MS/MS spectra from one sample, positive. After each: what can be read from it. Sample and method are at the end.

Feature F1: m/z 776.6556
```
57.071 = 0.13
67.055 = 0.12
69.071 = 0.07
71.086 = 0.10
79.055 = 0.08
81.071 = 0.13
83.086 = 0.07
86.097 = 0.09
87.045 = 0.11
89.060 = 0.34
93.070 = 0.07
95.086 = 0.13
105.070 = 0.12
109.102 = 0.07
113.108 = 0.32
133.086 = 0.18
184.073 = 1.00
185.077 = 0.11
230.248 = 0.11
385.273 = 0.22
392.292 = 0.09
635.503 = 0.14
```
[M+H]+ of PC O-36:0, C44H90NO7P (rule-based lipid annotation). Collision energy 25.
Peak assignments: 385.273 = C18H42O6P+; 109.102 = C8H13+; 105.070 = C8H9+; 95.086 = C7H11+; 93.070 = C7H9+; 87.045 = C4H7O2+; 86.097 = C5H12N+; 83.086 = C6H11+; 81.071 = C6H9+; 79.055 = C6H7+; 71.086 = C5H11+; 69.071 = C5H9+; 67.055 = C5H7+; 57.071 = C4H9+

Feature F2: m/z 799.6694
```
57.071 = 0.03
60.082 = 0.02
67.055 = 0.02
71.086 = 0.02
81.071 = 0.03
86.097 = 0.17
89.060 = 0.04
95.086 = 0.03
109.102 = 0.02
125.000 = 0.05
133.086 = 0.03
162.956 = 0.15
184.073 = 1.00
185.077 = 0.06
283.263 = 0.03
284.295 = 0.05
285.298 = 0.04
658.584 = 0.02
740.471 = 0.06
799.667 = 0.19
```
SM 41:2;O2, C46H91N2O6P, [M+H]+; sphingomyelin by its class-specific fragments. Collision energy 25.
Peak assignments: 799.667 = C46H92N2O6P+ precursor; 162.956 = C2N2O5P+; 86.097 = C5H12N+

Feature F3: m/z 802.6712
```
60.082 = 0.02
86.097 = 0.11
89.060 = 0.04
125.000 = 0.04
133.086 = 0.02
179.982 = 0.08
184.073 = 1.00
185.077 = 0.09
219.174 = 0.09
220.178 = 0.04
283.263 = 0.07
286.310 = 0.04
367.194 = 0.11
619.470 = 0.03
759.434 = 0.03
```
ether phosphatidylcholine; PC O-38:1; C46H92NO7P; [M+H]+. Collision energy 25.
Peak assignments: 125.000 = C2H6O4P+; 86.097 = C5H12N+

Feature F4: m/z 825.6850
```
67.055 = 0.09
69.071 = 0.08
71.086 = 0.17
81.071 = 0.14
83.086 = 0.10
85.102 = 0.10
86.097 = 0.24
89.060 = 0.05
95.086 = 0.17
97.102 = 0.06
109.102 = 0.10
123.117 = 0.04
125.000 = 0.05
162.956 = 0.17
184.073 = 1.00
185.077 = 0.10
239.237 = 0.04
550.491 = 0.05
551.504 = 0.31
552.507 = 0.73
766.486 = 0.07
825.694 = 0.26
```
Precursor ion composition C48H94N2O6P+; no structure assigned. Collision energy 25.
Peak assignments: 825.694 = C48H94N2O6P+ precursor; 162.956 = C2N2O5P+; 109.102 = C8H13+; 97.102 = C7H13+; 95.086 = C7H11+; 86.097 = C5H12N+; 85.102 = C6H13+; 83.086 = C6H11+; 81.071 = C6H9+; 71.086 = C5H11+; 69.071 = C5H9+; 67.055 = C5H7+

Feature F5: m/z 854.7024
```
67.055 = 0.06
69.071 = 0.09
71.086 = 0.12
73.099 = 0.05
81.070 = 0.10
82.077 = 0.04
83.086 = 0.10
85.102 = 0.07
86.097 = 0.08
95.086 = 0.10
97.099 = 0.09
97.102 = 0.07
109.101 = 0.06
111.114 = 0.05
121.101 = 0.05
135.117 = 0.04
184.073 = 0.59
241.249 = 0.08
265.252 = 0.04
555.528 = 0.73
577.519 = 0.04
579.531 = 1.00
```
[M+H]+ of PC O-42:3, C50H96NO7P (rule-based lipid annotation). Collision energy 25.
Peak assignments: 109.101 = C8H13+; 97.102 = C7H13+; 95.086 = C7H11+; 86.097 = C5H12N+; 85.102 = C6H13+; 83.086 = C6H11+; 81.070 = C6H9+; 71.086 = C5H11+; 69.071 = C5H9+; 67.055 = C5H7+

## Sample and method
Source: Mus musculus
Instrument: Thermo Q Exactive Plus Orbitrap
Study design: Mice were orally gavaged weekly for 12 weeks with 50 nm nanoplastic or 500 nm microplastic polystyrene particles, or PBS as control. Liver lipidomics was used to assess changes in hepatic lipid metabolism after particle ingestion.
Sample: time: 12 weeks; material: liver; treatment: vehicle (PBS); sample source: Liver; condition: PBS
Study: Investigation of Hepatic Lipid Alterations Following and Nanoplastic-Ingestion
